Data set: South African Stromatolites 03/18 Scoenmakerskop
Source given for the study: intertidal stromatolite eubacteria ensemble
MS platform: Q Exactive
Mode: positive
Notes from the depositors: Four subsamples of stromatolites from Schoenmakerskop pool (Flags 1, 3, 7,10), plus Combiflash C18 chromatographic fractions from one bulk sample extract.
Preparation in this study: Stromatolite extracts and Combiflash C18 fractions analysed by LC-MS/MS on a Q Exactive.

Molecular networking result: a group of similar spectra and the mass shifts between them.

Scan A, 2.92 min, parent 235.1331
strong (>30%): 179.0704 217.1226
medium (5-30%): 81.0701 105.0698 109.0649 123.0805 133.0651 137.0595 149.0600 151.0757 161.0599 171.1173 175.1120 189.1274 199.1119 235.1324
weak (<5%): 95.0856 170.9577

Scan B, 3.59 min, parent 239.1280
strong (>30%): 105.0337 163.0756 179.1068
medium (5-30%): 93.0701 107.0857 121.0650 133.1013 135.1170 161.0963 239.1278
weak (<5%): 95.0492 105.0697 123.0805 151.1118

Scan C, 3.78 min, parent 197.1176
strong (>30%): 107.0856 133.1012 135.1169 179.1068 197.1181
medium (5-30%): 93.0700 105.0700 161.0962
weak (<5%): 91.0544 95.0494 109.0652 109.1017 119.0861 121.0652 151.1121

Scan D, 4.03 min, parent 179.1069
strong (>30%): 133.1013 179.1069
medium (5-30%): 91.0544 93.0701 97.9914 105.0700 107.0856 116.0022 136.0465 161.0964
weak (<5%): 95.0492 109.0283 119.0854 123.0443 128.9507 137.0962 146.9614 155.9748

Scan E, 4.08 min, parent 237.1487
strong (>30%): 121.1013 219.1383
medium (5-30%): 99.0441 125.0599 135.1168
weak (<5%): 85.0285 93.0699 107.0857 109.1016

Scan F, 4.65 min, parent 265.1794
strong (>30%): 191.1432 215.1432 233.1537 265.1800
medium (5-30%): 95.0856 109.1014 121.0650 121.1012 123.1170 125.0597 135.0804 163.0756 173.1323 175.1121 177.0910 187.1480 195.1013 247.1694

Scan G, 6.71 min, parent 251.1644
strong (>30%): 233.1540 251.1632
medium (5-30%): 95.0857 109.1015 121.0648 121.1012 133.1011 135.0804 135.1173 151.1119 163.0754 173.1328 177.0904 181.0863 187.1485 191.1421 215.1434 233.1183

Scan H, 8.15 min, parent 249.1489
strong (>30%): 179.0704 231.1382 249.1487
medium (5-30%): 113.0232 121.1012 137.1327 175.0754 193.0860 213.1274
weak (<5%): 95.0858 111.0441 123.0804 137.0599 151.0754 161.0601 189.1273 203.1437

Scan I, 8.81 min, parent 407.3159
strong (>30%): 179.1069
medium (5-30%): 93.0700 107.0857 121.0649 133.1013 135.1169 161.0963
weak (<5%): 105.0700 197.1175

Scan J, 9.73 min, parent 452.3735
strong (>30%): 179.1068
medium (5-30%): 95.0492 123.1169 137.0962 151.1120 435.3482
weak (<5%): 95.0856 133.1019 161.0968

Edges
I = C +C14H26O (210.1982)
B = C +C2H2O (42.0104)
G = C +C4H6 (54.0468)
C = D +H2O (18.0107)
J = I +C2H7N (45.0577)
G = H +H2 (2.0155)
F = G +CH2 (14.0150)
H = A +CH2 (14.0158)
H = E +C (12.0002)

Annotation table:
C: [M+H]+, C11H16O3, CC1(C)CC(O)CC2(C)OC(=O)C=C12, Loliolide [level 2]. Compound class: Organoheterocyclic compounds / Benzofurans.
I: Fragments: 179.1069 C11H15O2+, 161.0963 C11H13O+, 133.1013 C10H13+. Ion C25H43O4+, likely [M+H]+ of C25H42O4; structure open.
B: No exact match. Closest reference: Loliolide, CC1(C)CC(O)CC2(C)OC(=O)C=C12 ([M+H]+ 197.1172), shifted by +42.0106 (+C2H2O). So [M+H]+ of C13H18O4. The formula is firmer than the structure.
G: Fragments: 233.1540 C15H21O2+, 215.1434 C15H19O+, 181.0863 C10H13O3+, 163.0754 C10H11O2+, 135.0804 C9H11O+, 121.0648 C8H9O+. Ion C15H23O3+, likely [M+H]+ of C15H22O3; structure open.
D: The ion is C11H15O2+.
J: Ion formula probably C27H50NO4+.
H: Assigned ions: 231.1382 C15H19O2+, 179.0704 C10H11O3+, 121.1012 C9H13+. Ion C15H21O3+, likely [M+H]+ of C15H20O3; structure open.
F: Ion C16H25O3+, likely [M+H]+ of C16H24O3; structure open.
A: Ion C14H19O3+, likely [M+H]+ of C14H18O3; structure open.
E: The ion is C14H21O3+.
